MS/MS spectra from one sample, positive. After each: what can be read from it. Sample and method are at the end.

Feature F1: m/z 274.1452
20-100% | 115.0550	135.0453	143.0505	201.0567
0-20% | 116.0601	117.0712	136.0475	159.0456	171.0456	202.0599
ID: [M+H]+ of Piperlonguminine (C16H19NO3); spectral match. CC(C)CNC(=O)C=CC=Cc1ccc2c(c1)OCO2 No standard was run, so an isomer is possible. (Benzodioxoles). It comes off at 7.9 min.
Peaks:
- 201.0567 = C12H9O3+ (C4H11N lost)
- 171.0456 = C11H7O2+
- 159.0456 = C10H7O2+
- 143.0505 = C10H7O+
- 135.0453 = C8H7O2+
- 117.0712 = C9H9+
- 115.0550 = C9H7+

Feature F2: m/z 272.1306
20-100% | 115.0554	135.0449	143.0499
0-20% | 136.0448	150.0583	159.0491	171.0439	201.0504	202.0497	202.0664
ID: Ion formula C16H18NO3+; adduct and structure open. Likely class: Benzodioxoles. It comes off at 7.9 min.
Peaks:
- 202.0664 = C15H8N+ (CH10O3 lost)
- 202.0497 = C11H8NO3+ (C5H10 lost)
- 171.0439 = C11H7O2+
- 143.0499 = C10H7O+
- 135.0449 = C8H7O2+
- 115.0554 = C9H7+

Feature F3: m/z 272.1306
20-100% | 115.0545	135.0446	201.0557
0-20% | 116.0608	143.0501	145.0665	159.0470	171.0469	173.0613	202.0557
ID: [M+H]+, C16H17NO3, O=C(C=CC=Cc1ccc2c(c1)OCO2)N1CCCC1, Piperyline [level 2]. Belongs to Organoheterocyclic compounds > Benzodioxoles. It comes off at 7.9 min.
Peaks:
- 201.0557 = C12H9O3+ (C4H9N lost)
- 173.0613 = C11H9O2+ (C5H9NO lost)
- 145.0665 = C10H9O+
- 143.0501 = C10H7O+
- 135.0446 = C8H7O2+
- 115.0545 = C9H7+

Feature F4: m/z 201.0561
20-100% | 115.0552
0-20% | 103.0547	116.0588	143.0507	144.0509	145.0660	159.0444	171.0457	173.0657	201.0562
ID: Ion formula C12H9O3+; adduct and structure open. Likely class: Benzodioxoles. It comes off at 7.9 min.
Peaks:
- 201.0562 = C12H9O3+ (precursor)
- 143.0507 = C10H7O+ (C2H2O2 lost)
- 115.0552 = C9H7+ (C3H2O3 lost)
Candidates, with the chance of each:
- Piperic Acid, O=C(O)C=CC=Cc1ccc2c(c1)OCO2 as [M+H-H2O]+ 0.30
- 4-(1,3-benzodioxol-5-ylmethylidene)cyclobut-2-en-1-one, O=C1C=CC1=Cc1ccc2c(c1)OCO2 as [M+H]+ 0.03
- none of these 0.67

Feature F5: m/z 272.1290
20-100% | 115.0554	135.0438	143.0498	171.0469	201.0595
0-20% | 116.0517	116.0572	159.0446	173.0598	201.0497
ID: [M+H]+ of C16H17NO3. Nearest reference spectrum Piperyline, C1Oc2ccc(C=CC=CC(=O)N3CCCC3)cc2O1; the fit is partial, so an isomer is as likely. Class: Benzodioxoles. It comes off at 7.9 min.
Peaks:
- 173.0598 = C11H9O2+ (C5H9NO lost)
- 159.0446 = C10H7O2+
- 143.0498 = C10H7O+
- 135.0438 = C8H7O2+
- 115.0554 = C9H7+

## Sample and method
Source: Piper nigrum
Instrument: Xevo G2 Q-Tof
Material: plant fruit
Method: positive ion mode, C18, Xevo G2 Q-TOF
Extract: methanol
Project: LC-MS/MS data from 337 Medicinal Plants listed in Korean Pharmacopeia
MassIVE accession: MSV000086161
